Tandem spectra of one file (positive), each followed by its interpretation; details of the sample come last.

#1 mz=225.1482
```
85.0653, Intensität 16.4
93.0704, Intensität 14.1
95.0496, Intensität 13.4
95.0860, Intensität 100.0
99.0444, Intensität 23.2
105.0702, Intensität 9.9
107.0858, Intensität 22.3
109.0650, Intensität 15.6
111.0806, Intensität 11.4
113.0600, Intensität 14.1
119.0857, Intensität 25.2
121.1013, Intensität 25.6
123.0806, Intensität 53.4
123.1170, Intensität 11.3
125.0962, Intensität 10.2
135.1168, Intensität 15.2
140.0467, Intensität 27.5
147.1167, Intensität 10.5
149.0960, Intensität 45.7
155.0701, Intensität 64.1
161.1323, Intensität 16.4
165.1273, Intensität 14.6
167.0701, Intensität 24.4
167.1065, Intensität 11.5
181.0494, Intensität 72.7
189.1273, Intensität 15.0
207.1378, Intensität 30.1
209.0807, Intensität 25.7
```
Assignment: Fragments: 207.1378 C13H19O2+, 155.0701 C8H11O3+, 149.0960 C10H13O+, 95.0860 C7H11+. C13H21O3+; most likely C13H20O3 as [M+H]+. No structure assigned. Retention 2.0 min.

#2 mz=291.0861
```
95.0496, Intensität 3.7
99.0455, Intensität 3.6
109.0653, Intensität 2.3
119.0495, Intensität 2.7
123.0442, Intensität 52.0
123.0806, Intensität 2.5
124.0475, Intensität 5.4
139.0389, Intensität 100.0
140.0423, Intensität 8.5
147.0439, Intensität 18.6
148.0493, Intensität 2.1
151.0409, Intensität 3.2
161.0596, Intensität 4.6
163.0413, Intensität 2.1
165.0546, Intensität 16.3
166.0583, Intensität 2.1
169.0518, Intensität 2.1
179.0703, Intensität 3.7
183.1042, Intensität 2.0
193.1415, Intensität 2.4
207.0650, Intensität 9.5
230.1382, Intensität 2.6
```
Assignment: Peaks explained: 139.0389 C7H7O3+, 123.0442 C7H7O2+. C15H14O6, seen as [M+H]+. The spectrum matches epicatechin, Oc1cc(O)c2c(c1)OC(c1ccc(O)c(O)c1)C(O)C2 (MSI level 2). Could also be 3`,4,4`,5,7-Pentahydroxyflavan (Oc1cc(O)c2c(c1)OC(c1ccc(O)c(O)c1)CC2O). Class: Phenylpropanoids and polyketides / Flavonoids. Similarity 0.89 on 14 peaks. Retention 2.0 min.

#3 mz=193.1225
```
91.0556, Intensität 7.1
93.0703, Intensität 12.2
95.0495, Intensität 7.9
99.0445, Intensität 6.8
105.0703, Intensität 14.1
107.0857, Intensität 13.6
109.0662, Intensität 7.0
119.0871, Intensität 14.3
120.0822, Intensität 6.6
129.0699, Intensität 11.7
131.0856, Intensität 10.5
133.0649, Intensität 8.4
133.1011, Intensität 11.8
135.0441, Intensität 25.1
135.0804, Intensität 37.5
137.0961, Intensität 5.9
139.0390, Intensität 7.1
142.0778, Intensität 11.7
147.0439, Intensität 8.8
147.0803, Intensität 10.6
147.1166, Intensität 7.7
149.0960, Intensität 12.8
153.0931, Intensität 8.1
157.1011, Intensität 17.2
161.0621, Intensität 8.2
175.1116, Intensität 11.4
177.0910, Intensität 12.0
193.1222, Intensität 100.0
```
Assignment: Fragments: 157.1011 C12H13+, 135.0441 C8H7O2+. Precursor ion composition C12H17O2+; no structure assigned. Retention 2.1 min.

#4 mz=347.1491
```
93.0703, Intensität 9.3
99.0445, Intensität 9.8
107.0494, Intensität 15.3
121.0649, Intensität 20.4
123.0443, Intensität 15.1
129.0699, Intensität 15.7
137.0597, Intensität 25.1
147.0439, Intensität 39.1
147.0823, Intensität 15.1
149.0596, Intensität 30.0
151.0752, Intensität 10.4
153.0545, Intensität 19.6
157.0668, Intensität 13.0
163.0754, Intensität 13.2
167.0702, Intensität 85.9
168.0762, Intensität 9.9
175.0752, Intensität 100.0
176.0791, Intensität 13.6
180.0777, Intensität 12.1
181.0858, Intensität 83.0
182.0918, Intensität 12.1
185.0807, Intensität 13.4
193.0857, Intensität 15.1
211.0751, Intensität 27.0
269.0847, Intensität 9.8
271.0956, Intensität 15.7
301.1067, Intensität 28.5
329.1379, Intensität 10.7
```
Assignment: Assigned ions: 175.0752 C11H11O2+, 167.0702 C9H11O3+. Composition C19H23O6+; not identified further. Retention 2.1 min.

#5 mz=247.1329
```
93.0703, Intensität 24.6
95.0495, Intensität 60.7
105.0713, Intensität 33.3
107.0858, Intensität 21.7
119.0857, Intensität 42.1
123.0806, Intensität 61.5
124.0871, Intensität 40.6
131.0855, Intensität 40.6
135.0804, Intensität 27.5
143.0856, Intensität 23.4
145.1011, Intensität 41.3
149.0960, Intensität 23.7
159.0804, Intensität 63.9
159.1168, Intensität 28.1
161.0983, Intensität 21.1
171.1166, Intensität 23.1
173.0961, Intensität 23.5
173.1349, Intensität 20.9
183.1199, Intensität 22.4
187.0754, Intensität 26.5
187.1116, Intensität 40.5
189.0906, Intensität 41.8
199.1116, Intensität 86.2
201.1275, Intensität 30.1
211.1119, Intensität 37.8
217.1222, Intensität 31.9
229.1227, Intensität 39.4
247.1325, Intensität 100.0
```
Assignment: Assigned ions: 199.1116 C14H15O+, 189.0906 C12H13O2+, 159.0804 C11H11O+, 145.1011 C11H13+, 119.0857 C9H11+, 95.0495 C6H7O+. Composition C15H19O3+; not identified further. Retention 2.1 min.

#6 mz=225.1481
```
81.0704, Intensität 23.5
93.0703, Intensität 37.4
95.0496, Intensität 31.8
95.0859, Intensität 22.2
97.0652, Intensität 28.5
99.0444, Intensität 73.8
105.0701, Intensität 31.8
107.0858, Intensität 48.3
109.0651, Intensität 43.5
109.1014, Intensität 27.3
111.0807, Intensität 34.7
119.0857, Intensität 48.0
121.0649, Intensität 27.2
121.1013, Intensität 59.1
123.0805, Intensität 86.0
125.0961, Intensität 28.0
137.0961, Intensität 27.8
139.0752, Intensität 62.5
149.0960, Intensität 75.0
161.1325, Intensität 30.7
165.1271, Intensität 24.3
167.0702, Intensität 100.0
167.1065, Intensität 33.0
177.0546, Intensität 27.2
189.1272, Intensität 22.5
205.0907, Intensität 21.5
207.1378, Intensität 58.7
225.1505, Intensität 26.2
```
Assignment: Fragment formulas: 167.0702 C9H11O3+, 149.0960 C10H13O+, 99.0444 C5H7O2+. Composition C13H21O3+; not identified further. Retention 2.1 min.

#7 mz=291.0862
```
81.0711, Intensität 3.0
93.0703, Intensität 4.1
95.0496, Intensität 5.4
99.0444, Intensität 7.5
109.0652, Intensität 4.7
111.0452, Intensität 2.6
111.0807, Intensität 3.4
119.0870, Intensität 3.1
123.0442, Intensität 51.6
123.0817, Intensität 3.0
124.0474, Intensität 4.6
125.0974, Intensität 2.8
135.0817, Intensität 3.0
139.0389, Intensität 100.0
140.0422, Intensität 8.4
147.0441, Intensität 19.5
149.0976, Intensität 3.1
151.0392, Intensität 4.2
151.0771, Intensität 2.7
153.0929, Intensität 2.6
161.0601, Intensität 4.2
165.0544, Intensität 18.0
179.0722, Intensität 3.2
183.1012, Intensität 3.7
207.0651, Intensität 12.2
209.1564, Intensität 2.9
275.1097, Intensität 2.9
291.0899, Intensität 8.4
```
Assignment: C15H14O6, [M+H]+: epicatechin or an isomer (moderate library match). Oc1cc(O)c2c(c1)OC(c1ccc(O)c(O)c1)C(O)C2 Ambiguous: 3`,4,4`,5,7-Pentahydroxyflavan (Oc1cc(O)c2c(c1)OC(c1ccc(O)c(O)c1)CC2O) fits too. Class: Phenylpropanoids and polyketides / Flavonoids. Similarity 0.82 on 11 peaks. Retention 2.1 min.

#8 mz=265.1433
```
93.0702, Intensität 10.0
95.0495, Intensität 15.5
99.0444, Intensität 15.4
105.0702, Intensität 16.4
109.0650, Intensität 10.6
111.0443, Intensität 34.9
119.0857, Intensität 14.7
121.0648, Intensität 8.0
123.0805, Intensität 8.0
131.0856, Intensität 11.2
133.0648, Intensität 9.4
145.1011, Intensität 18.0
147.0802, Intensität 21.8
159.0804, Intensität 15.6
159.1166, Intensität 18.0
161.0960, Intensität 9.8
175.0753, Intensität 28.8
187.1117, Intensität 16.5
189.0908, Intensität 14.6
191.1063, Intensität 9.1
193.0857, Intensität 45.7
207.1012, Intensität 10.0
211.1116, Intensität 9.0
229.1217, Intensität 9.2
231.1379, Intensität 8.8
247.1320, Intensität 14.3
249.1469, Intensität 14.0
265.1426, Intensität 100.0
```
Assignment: Peaks explained: 193.0857 C11H13O3+, 175.0753 C11H11O2+, 111.0443 C6H7O2+. Composition C15H21O4+; not identified further. Retention 2.2 min.

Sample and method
Listed for the study as a whole: Homo sapiens, environmental samples
Mass spectrometer: Orbitrap (Q-Exactive)
Study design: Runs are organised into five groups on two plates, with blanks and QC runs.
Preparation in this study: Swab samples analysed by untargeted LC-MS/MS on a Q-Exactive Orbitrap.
Material: swab
Repository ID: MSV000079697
